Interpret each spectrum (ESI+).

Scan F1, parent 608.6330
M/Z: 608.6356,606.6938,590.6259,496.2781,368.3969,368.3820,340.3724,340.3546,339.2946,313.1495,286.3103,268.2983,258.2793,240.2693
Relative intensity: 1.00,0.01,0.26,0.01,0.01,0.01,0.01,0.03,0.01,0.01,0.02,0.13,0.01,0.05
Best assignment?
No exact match. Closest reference: Cer 40:0;O2 ([M+H]+ 624.6289), shifted by -15.9949 (-O). (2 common, 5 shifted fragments) Ion C40H82NO2+, neutral C40H81NO2. Suggests one oxygen fewer (a deoxy form). The scaffold is a hypothesis. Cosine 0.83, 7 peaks. tR 536 s.

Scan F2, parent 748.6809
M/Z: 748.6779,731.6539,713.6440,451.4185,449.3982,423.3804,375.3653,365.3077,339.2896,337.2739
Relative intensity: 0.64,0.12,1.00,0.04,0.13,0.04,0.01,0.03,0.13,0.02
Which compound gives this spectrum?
C47H90NO5+; most likely C47H86O5 as [M+NH4]+. No structure assigned. Estimated probability 0.99. tR 562 s.

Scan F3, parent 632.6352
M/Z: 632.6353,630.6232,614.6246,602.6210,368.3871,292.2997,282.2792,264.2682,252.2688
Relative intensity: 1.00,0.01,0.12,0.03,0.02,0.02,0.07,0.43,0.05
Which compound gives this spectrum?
Assigned ions: 614.6246 C42H80NO+, 264.2682 C18H34N+. The ion is C42H82NO2+. Class: Sphingolipids. Estimated probability 1.00. tR 532 s.

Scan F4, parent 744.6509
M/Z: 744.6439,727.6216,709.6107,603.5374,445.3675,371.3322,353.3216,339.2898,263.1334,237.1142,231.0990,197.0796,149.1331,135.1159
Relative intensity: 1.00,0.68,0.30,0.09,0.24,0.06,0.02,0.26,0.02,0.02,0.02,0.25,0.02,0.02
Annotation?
DG 18:1_26:4, C47H82O5, [M+NH4]+; diacylglycerol by its class-specific fragments. tR 529 s.

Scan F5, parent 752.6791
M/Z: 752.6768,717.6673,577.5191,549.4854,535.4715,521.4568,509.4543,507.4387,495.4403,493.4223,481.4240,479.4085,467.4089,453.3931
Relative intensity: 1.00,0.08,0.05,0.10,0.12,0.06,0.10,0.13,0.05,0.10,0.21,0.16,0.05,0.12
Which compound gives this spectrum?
The ion is C46H90NO6+. Class: Glycerolipids. Estimated probability 1.00. tR 580 s.

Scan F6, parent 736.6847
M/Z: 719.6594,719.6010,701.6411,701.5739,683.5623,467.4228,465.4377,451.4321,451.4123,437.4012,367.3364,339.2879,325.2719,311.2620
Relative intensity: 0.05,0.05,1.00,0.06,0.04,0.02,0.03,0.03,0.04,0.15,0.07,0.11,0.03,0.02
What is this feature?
C46H90NO5+; most likely C46H86O5 as [M+NH4]+. No structure assigned. Class: Glycerolipids. Estimated probability 0.95. tR 570 s.

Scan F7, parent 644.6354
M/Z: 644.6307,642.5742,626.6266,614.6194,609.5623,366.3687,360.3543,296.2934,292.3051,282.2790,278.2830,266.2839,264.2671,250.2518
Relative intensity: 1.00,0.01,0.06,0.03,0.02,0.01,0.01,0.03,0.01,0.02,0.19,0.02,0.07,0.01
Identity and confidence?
Fragment formulas: 626.6266 C43H80NO+, 614.6194 C42H80NO+, 296.2934 C19H38NO+, 282.2790 C18H36NO+, 278.2830 C19H36N+, 264.2671 C18H34N+. The ion is C43H82NO2+. Class: Sphingolipids. Estimated probability 1.00. tR 519 s.

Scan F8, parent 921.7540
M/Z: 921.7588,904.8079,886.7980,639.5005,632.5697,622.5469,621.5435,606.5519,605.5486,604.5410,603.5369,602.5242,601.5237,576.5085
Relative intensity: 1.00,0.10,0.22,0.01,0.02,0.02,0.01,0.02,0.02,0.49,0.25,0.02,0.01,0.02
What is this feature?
Ion formula probably C57H102NaO7+. tR 579 s.

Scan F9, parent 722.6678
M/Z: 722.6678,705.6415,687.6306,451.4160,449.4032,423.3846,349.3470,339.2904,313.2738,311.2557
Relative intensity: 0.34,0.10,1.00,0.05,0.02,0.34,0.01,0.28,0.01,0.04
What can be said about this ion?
Peaks explained: 705.6415 C45H85O5+, 687.6306 C45H83O4+, 451.4160 C29H55O3+, 423.3846 C27H51O3+, 339.2904 C21H39O3+. Lipid: DG 18:1_24:1 (C45H84O5, [M+NH4]+). tR 558 s.

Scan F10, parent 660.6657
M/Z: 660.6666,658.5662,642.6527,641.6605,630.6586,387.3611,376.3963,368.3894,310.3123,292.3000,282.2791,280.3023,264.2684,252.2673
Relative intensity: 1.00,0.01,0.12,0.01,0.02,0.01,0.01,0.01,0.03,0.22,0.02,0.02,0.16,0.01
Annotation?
Main product ions: 642.6527 C44H84NO+, 630.6586 C43H84NO+, 310.3123 C20H40NO+, 292.3000 C20H38N+, 282.2791 C18H36NO+, 264.2684 C18H34N+. The ion is C44H86NO2+. Estimated probability 1.00. tR 557 s.

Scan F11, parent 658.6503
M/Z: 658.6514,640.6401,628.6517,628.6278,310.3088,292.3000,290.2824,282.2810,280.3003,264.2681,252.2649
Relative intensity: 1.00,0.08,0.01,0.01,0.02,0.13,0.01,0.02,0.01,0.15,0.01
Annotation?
Peaks explained: 292.3000 C20H38N+, 264.2681 C18H34N+. The ion is C44H84NO2+. Estimated probability 1.00. tR 535 s.

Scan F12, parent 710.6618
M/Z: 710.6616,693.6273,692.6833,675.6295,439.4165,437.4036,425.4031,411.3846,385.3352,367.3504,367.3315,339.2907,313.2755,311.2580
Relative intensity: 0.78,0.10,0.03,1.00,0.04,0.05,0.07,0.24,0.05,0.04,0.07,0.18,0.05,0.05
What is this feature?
C44H88NO5+; most likely C44H84O5 as [M+NH4]+. No structure assigned. Class: Glycerolipids. Estimated probability 0.96. tR 567 s.

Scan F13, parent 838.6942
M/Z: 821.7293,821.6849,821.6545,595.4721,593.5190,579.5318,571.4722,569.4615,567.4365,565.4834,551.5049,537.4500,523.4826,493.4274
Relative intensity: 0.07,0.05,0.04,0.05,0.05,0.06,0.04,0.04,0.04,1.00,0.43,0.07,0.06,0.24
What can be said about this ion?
Lipid: TG 50:7 (C53H88O6, [M+NH4]+). tR 571 s.

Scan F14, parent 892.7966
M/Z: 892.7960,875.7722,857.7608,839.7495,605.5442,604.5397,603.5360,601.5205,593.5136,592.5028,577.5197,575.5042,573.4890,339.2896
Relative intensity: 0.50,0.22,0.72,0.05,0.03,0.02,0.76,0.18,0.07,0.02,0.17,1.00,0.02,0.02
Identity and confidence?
C55H106NO7+; most likely C55H102O7 as [M+NH4]+. No structure assigned. Class: Glycerolipids. Estimated probability 0.98. tR 563 s.

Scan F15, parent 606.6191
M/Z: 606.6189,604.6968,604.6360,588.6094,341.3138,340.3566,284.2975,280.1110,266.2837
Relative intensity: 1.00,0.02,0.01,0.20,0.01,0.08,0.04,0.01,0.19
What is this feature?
The ion is C40H80NO2+. Estimated probability 1.00. tR 517 s.

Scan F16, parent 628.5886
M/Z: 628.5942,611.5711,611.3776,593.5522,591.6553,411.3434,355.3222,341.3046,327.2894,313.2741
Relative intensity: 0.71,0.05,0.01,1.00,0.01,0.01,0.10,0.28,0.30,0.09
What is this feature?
Fragments: 593.5522 C38H73O4+, 341.3046 C21H41O3+, 327.2894 C20H39O3+. DG 35:0, C38H74O5, [M+NH4]+; diacylglycerol by its class-specific fragments. tR 513 s.

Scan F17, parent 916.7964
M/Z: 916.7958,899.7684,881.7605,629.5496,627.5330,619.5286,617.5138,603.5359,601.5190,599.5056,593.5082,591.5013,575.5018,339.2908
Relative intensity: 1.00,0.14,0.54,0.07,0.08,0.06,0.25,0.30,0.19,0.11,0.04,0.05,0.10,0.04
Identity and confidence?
Assigned ions: 881.7605 C57H101O6+, 601.5190 C39H69O4+, 599.5056 C39H67O4+, 339.2908 C21H39O3+. [M+NH4]+ of C57H102O7. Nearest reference: TG 54:4;O; the fit is partial. Sum composition; the individual chains are not resolved. tR 569 s.

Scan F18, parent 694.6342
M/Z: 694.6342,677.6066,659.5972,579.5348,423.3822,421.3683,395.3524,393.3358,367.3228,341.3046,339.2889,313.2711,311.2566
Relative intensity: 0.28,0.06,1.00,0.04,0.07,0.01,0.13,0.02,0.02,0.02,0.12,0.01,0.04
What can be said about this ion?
C43H84NO5+; most likely C43H80O5 as [M+NH4]+. No structure assigned. Estimated probability 0.99. tR 537 s.

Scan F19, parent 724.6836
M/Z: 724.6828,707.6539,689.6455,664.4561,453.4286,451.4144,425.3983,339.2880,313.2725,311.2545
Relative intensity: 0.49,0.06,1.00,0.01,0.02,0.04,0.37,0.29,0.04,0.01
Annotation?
Level 3: DG 18:1_24:0 | C45H86O5 | [M+NH4]+. tR 577 s.

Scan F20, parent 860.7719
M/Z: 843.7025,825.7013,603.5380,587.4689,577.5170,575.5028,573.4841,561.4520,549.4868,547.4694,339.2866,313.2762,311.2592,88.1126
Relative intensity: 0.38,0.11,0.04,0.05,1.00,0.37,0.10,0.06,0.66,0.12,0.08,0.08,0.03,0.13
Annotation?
Fragment formulas: 577.5170 C37H69O4+, 575.5028 C37H67O4+, 573.4841 C37H65O4+, 561.4520 C35H61O5+, 549.4868 C35H65O4+, 547.4694 C35H63O4+. The ion is C54H102NO6+. Class: Glycerolipids. Estimated probability 0.99. tR 581 s.

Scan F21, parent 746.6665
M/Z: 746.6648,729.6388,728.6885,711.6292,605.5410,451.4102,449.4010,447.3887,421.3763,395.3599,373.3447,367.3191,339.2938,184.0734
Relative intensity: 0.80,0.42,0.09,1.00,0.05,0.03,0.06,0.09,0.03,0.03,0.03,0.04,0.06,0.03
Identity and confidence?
C47H88NO5+; most likely C47H84O5 as [M+NH4]+. No structure assigned. Class: Glycerolipids. Estimated probability 0.98. tR 547 s.

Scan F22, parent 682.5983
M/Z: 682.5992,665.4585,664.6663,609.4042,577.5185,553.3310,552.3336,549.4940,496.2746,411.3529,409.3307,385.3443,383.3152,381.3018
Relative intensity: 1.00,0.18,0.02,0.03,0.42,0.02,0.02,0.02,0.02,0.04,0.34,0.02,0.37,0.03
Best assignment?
C41H80NO6+; most likely C41H76O6 as [M+NH4]+. No structure assigned. Estimated probability 0.98. tR 532 s.

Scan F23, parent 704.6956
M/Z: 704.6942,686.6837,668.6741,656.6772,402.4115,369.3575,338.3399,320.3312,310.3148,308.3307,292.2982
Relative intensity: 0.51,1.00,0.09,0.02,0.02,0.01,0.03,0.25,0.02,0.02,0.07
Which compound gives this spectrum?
Peaks explained: 686.6837 C46H88NO2+, 668.6741 C46H86NO+, 320.3312 C22H42N+, 292.2982 C20H38N+. C46H90NO3+; most likely C46H89NO3 as [M+H]+. No structure assigned. Class: Sphingolipids. Estimated probability 0.99. tR 555 s.

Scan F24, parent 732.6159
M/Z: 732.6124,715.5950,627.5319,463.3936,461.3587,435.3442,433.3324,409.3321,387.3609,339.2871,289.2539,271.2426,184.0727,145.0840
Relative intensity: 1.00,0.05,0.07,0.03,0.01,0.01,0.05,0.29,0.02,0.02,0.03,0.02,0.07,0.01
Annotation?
Peaks explained: 627.5319 C41H71O4+, 433.3324 C27H45O4+, 409.3321 C25H45O4+, 289.2539 C20H33O+. C45H82NO6+; most likely C45H78O6 as [M+NH4]+. No structure assigned. Class: Glycerolipids. Estimated probability 0.91. tR 527 s.

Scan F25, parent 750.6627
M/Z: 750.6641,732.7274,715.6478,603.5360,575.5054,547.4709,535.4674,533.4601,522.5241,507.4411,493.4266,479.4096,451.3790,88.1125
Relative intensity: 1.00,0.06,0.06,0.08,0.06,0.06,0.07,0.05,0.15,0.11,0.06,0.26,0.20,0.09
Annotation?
The ion is C46H88NO6+. Class: Glycerolipids. Estimated probability 0.99. tR 564 s.

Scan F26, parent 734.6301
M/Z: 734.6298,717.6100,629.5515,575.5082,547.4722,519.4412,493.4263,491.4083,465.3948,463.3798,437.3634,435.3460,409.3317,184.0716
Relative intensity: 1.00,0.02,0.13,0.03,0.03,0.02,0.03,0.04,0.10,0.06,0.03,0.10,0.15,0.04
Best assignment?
Main product ions: 629.5515 C41H73O4+, 465.3948 C29H53O4+, 435.3460 C27H47O4+, 409.3317 C25H45O4+. The ion is C45H84NO6+. Class: Glycerolipids. Estimated probability 0.99. tR 543 s.

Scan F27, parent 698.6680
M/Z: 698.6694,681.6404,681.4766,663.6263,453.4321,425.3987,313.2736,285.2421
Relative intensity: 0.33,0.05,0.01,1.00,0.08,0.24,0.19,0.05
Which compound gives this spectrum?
Main product ions: 663.6263 C43H83O4+, 453.4321 C29H57O3+, 425.3987 C27H53O3+, 313.2736 C19H37O3+. Head-group and chain ions give diacylglycerol: DG 16:0_24:0, C43H84O5, [M+NH4]+. tR 577 s.

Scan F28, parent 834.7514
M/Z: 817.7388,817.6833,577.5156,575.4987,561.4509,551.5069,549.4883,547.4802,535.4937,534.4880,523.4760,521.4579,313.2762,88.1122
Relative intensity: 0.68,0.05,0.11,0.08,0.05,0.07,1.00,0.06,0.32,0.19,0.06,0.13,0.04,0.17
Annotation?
Precursor ion composition C52H100NO6+; no structure assigned. tR 576 s.

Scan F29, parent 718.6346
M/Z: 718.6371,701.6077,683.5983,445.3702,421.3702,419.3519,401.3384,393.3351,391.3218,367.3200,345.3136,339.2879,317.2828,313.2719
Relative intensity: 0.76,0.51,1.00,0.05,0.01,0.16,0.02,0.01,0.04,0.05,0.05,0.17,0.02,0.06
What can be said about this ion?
Ion formula probably C45H84NO5+. tR 524 s.

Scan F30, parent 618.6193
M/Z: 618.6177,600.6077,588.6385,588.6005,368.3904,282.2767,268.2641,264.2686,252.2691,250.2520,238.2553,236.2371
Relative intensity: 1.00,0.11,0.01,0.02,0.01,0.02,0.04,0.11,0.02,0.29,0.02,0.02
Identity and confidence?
The ion is C41H80NO2+. Class: Sphingolipids. Estimated probability 0.99. tR 524 s.

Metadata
Method: positive mode QTOF
Run type: pooled QC
Project: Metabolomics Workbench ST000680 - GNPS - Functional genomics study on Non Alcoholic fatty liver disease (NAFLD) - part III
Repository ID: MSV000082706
